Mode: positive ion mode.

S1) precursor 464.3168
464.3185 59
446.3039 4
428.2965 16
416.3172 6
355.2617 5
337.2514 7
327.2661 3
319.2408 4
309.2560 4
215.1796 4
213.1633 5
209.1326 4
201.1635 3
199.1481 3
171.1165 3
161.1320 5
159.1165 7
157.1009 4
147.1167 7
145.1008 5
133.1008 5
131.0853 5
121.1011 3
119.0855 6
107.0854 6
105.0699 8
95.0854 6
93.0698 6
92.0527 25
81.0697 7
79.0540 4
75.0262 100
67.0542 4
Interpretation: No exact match. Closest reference: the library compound, CSCCNC1CCC2(C)C(C1)CC(O)C1C2CC(O)C2(C)C(C(C)CCC(=O)O)CCC12 ([M+H]+ 482.3299), shifted by -18.0106 (-H2O). That gives C27H46NO3S+. Suggests water lost: an anhydro form, or an in-source dehydration ion of the same compound. The link is tentative. Observed at 380 s.
Peak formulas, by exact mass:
  464.3185: C27H46NO3S+ precursor
  428.2965: C27H42NOS+ loss of 2 H2O
  355.2617: C24H35O2+
  337.2514: C24H33O+
  319.2408: C24H31+
  213.1633: C16H21+
  209.1326: C16H17+
  201.1635: C15H21+
  199.1481: C15H19+
  171.1165: C13H15+
  161.1320: C12H17+
  159.1165: C12H15+
  157.1009: C12H13+
  147.1167: C11H15+
  145.1008: C11H13+
  133.1008: C10H13+
  131.0853: C10H11+
  121.1011: C9H13+
  119.0855: C9H11+
  107.0854: C8H11+
  105.0699: C8H9+
  95.0854: C7H11+
  93.0698: C7H9+
  92.0527: C3H10NS+
  81.0697: C6H9+
  75.0262: C3H7S+
  67.0542: C5H7+

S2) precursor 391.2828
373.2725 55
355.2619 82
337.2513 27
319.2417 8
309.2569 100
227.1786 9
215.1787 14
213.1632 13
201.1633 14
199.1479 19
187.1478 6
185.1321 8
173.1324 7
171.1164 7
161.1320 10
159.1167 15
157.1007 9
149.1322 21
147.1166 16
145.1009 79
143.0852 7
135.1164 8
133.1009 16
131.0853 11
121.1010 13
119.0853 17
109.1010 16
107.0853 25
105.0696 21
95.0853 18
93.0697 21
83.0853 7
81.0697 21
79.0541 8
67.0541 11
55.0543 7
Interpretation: [M+H]+, C24H38O4, CC(CCC(=O)O)C1CCC2C3CCC4CC(O)CCC4(C)C3CC(=O)C12C, 12-Ketolithocholic acid [level 2]. Class: Lipids and lipid-like molecules > Steroids and steroid derivatives. Observed at 384 s.
Peak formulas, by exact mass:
  373.2725: C24H37O3+ loss of H2O
  355.2619: C24H35O2+ loss of 2 H2O
  337.2513: C24H33O+ loss of 3 H2O
  319.2417: C24H31+ loss of H8O4
  309.2569: C23H33+ loss of CH6O4
  227.1786: C17H23+
  215.1787: C16H23+
  213.1632: C16H21+
  201.1633: C15H21+
  199.1479: C15H19+
  187.1478: C14H19+
  185.1321: C14H17+
  173.1324: C13H17+
  171.1164: C13H15+
  161.1320: C12H17+
  159.1167: C12H15+
  157.1007: C12H13+
  149.1322: C11H17+
  147.1166: C11H15+
  145.1009: C11H13+
  143.0852: C11H11+
  135.1164: C10H15+
  133.1009: C10H13+
  131.0853: C10H11+
  121.1010: C9H13+
  119.0853: C9H11+
  109.1010: C8H13+
  107.0853: C8H11+
  105.0696: C8H9+
  95.0853: C7H11+
  93.0697: C7H9+
  81.0697: C6H9+
  79.0541: C6H7+

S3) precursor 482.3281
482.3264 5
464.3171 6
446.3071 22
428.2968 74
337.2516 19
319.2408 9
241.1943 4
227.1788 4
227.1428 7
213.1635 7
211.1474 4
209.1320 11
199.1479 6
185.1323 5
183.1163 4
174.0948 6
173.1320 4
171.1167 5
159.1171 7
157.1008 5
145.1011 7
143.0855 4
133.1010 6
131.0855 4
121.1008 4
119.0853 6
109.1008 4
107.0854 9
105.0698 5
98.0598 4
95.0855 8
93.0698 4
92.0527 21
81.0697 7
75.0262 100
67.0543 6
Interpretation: C27H48NO4S+; most likely C27H47NO4S as [M+H]+. No structure assigned. Likely class: Steroids and steroid derivatives. Observed at 382 s.
Peak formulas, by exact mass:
  482.3264: C27H48NO4S+ precursor
  464.3171: C27H46NO3S+ loss of H2O
  446.3071: C27H44NO2S+ loss of 2 H2O
  428.2968: C27H42NOS+ loss of 3 H2O
  337.2516: C24H33O+
  319.2408: C24H31+
  227.1788: C17H23+
  227.1428: C16H19O+
  213.1635: C16H21+
  211.1474: C16H19+
  209.1320: C16H17+
  199.1479: C15H19+
  185.1323: C14H17+
  174.0948: C8H16NOS+
  171.1167: C13H15+
  159.1171: C12H15+
  157.1008: C12H13+
  145.1011: C11H13+
  143.0855: C11H11+
  133.1010: C10H13+
  131.0855: C10H11+
  119.0853: C9H11+
  109.1008: C8H13+
  107.0854: C8H11+
  105.0698: C8H9+
  95.0855: C7H11+
  93.0698: C7H9+
  92.0527: C3H10NS+
  81.0697: C6H9+
  75.0262: C3H7S+
  67.0543: C5H7+
Candidates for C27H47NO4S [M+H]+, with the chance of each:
  CSCCNC(=O)CCC(C)C1CCC2C3C(O)CC4CC(O)CCC4(C)C3CC(O)C12C: 0.45
  CSCCNC(=O)CCC(C)C1CCC2C3C(O)C(O)C4CC(O)CCC4(C)C3CCC12C: 0.14
  CSCCNC(=O)CCC(C)C1C(O)CC2C3C(O)CC4CC(O)CCC4(C)C3CCC21C (in silico): 0.03
  other: 0.38

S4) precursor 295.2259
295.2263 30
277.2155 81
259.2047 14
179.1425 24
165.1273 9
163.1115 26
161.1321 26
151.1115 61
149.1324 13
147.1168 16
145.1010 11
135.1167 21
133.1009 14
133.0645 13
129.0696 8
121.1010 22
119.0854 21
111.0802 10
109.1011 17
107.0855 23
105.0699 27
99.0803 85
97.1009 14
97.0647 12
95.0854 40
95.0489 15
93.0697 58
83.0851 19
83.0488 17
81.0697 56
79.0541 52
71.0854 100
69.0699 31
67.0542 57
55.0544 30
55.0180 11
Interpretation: Ion formula C18H31O3+; adduct and structure open. Observed at 378 s.
Peak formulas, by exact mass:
  295.2263: C18H31O3+ precursor
  277.2155: C18H29O2+ loss of H2O
  259.2047: C18H27O+ loss of 2 H2O
  179.1425: C12H19O+
  165.1273: C11H17O+
  163.1115: C11H15O+
  161.1321: C12H17+
  151.1115: C10H15O+
  149.1324: C11H17+
  147.1168: C11H15+
  145.1010: C11H13+
  135.1167: C10H15+
  133.1009: C10H13+
  133.0645: C9H9O+
  129.0696: C10H9+
  121.1010: C9H13+
  119.0854: C9H11+
  111.0802: C7H11O+
  109.1011: C8H13+
  107.0855: C8H11+
  105.0699: C8H9+
  99.0803: C6H11O+
  97.1009: C7H13+
  97.0647: C6H9O+
  95.0854: C7H11+
  95.0489: C6H7O+
  93.0697: C7H9+
  83.0851: C6H11+
  83.0488: C5H7O+
  81.0697: C6H9+
  79.0541: C6H7+
  71.0854: C5H11+
  69.0699: C5H9+
  67.0542: C5H7+
  55.0544: C4H7+
  55.0180: C3H3O+

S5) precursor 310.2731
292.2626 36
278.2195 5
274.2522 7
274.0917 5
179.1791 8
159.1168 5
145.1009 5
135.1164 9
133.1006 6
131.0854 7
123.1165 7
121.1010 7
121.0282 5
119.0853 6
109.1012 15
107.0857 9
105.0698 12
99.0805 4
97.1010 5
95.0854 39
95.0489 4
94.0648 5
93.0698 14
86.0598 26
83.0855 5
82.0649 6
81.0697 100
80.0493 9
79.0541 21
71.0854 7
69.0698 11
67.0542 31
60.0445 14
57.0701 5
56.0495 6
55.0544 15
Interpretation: Ion formula C19H36NO2+; adduct and structure open. Observed at 382 s.
Peak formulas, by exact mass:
  292.2626: C19H34NO+ loss of H2O
  274.2522: C19H32N+ loss of 2 H2O
  179.1791: C13H23+
  159.1168: C12H15+
  145.1009: C11H13+
  135.1164: C10H15+
  133.1006: C10H13+
  131.0854: C10H11+
  123.1165: C9H15+
  121.1010: C9H13+
  119.0853: C9H11+
  109.1012: C8H13+
  107.0857: C8H11+
  105.0698: C8H9+
  99.0805: C6H11O+
  97.1010: C7H13+
  95.0854: C7H11+
  95.0489: C6H7O+
  94.0648: C6H8N+
  93.0698: C7H9+
  86.0598: C4H8NO+
  83.0855: C6H11+
  82.0649: C5H8N+
  81.0697: C6H9+
  80.0493: C5H6N+
  79.0541: C6H7+
  71.0854: C5H11+
  69.0698: C5H9+
  67.0542: C5H7+
  60.0445: C2H6NO+
  57.0701: C4H9+
  56.0495: C3H6N+
  55.0544: C4H7+

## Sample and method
Source: Mus musculus
Mass spectrometer: Q Exactive
Sample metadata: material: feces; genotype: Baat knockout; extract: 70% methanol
Study: BAAT knockout mouse metabolome
Keywords: Mouse, bile acid, BAAT
